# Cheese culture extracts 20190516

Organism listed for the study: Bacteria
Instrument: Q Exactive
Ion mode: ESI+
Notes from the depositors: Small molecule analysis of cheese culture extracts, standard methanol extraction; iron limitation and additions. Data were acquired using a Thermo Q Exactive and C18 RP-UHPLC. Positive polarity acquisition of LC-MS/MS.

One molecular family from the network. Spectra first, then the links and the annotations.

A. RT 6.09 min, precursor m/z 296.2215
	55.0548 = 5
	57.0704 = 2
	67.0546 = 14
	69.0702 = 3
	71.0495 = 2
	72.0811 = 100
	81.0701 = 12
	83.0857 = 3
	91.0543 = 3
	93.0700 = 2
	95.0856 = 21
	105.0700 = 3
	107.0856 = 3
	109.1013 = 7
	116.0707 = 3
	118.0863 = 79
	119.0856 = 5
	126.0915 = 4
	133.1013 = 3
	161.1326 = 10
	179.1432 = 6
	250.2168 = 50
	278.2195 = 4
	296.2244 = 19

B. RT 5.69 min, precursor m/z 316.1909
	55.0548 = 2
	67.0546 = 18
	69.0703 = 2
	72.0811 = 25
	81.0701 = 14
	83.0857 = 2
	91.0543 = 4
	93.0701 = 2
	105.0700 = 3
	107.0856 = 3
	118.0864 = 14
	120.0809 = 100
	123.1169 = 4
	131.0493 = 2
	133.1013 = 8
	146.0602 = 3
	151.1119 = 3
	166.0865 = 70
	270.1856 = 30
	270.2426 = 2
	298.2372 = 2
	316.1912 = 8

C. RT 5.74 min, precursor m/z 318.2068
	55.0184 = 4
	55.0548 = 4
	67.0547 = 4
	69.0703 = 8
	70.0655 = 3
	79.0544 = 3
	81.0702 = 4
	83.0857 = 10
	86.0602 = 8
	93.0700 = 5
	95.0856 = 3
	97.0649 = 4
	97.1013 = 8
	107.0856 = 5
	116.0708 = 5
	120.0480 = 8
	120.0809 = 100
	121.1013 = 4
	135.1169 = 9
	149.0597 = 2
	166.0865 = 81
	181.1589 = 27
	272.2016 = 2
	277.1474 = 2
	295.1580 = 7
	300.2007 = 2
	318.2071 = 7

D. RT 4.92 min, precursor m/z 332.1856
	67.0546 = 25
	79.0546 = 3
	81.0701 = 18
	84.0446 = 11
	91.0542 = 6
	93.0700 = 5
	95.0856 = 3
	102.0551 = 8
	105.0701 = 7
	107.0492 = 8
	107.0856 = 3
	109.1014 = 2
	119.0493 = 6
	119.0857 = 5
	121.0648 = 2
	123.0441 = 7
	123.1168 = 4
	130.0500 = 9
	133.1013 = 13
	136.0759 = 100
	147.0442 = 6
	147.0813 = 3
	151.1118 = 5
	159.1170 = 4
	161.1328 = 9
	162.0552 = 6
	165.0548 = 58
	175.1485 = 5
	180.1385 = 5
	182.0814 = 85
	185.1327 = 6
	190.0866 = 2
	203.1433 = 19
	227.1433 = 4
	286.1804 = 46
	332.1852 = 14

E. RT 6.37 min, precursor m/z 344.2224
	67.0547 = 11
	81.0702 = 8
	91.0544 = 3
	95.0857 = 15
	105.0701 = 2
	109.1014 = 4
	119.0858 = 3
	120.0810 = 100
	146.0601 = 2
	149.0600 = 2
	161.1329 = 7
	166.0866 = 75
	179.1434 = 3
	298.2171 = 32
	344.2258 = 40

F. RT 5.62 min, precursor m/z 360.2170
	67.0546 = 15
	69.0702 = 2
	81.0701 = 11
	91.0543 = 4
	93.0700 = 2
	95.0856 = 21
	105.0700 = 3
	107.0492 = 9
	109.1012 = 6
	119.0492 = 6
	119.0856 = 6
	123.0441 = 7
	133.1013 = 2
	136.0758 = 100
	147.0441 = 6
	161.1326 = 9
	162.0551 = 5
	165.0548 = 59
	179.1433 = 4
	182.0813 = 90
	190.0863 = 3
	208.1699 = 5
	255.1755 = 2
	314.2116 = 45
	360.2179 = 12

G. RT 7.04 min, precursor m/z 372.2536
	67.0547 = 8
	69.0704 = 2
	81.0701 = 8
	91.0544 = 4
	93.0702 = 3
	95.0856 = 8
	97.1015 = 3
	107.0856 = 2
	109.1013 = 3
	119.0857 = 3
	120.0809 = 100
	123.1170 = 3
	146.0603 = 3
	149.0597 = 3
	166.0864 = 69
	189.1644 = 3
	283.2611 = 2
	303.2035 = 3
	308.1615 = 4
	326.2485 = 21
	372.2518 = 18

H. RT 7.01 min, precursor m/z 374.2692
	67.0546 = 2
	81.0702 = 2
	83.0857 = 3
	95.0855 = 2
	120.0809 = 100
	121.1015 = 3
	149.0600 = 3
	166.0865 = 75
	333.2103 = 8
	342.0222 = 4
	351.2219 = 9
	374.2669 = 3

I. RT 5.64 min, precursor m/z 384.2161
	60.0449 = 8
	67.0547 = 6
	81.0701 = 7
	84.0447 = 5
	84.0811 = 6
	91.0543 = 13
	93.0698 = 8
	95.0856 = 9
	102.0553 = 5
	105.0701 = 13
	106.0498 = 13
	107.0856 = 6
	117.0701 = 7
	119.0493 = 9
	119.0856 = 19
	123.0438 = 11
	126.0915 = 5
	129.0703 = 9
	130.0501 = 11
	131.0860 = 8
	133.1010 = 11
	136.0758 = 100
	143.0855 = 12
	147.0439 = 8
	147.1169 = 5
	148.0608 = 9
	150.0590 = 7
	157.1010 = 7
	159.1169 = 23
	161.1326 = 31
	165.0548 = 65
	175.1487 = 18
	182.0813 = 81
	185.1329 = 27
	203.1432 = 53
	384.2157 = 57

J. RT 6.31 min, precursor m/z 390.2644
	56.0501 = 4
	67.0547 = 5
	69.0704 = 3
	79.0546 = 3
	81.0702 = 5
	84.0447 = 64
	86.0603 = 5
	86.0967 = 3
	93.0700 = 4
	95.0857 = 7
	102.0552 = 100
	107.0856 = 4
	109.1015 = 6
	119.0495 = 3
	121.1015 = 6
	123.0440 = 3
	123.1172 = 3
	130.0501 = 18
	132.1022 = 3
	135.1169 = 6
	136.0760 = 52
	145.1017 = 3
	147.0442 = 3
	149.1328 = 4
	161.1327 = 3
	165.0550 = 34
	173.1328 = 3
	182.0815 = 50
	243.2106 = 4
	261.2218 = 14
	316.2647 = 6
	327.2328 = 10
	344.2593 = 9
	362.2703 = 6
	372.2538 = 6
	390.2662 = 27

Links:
F vs D: delta m/z 28.0314, +C2H4
I vs D: delta m/z 52.0305, +C4H4
J vs D: delta m/z 58.0788, +C4H10
F vs E: delta m/z 15.9946, +O
F vs A: delta m/z 63.9955, +C4O
G vs E: delta m/z 28.0312, +C2H4
E vs B: delta m/z 28.0315, +C2H4
H vs E: delta m/z 30.0468, +C2H6
E vs C: delta m/z 26.0156, +C2H2

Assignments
D: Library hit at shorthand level: FA 10:2 amide of tyrosine | C19H25NO4 | [M+H]+.
F: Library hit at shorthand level: FA 12:2 amide of tyrosine | C21H29NO4 | [M+H]+.
I: Main product ions: 203.1432 C14H19O+, 185.1329 C14H17+, 182.0813 C9H12NO3+, 165.0548 C9H9O3+, 161.1326 C12H17+, 136.0758 C8H10NO+. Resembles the [M+H]+ spectrum of FA 20:4 amide of tyrosine (m/z 468.3108); the precursor differs by -C6H12. So [M+H]+ of C23H29NO4. Treat the relationship as a lead only.
J: The ion is C23H36NO4+.
E: The ion is C21H30NO3+. Class: Carboxylic acids and derivatives.
A: The ion is C17H30NO3+.
G: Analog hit: FA 12:2 amide of phenylalanine | [M+H]+ | delta +28.0313 | +C2H4. Likely C23H33NO3, observed as [M+H]+. Reads as C2H4 more (chain two carbons longer, or two methyls).
B: C19H25NO3, seen as [M+H]+: FA 10:2 amide of phenylalanine.
H: Main product ions: 166.0865 C9H12NO2+, 121.1015 C9H13+, 120.0809 C8H10N+. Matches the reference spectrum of FA 14:1 amide of phenylalanine: C23H35NO3, ion [M+H]+.
C: Main product ions: 166.0865 C9H12NO2+, 120.0809 C8H10N+. The ion is C19H28NO3+. Class: Carboxylic acids and derivatives. (p = 1.00)
